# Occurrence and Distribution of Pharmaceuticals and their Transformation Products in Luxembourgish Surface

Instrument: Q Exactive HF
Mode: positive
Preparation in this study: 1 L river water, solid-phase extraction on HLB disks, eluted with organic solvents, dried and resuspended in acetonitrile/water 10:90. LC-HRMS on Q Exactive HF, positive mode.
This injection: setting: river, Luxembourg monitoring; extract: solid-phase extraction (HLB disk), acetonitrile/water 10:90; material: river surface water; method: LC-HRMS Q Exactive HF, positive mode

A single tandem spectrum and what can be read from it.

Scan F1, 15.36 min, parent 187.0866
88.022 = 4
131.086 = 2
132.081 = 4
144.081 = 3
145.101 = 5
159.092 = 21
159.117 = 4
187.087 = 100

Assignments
F1 (187.0866): Ion C11H11N2O+, likely [M+H]+ of C11H10N2O; structure open. Estimated probability 0.87.
Peak assignments: m/z 187.087 C11H11N2O+ precursor | m/z 159.092 C10H11N2+ (loss of CO) | m/z 144.081 C10H10N+ (loss of HNCO) | m/z 132.081 C9H10N+ (loss of C2HNO) | m/z 131.086 C10H11+ (loss of CN2O)
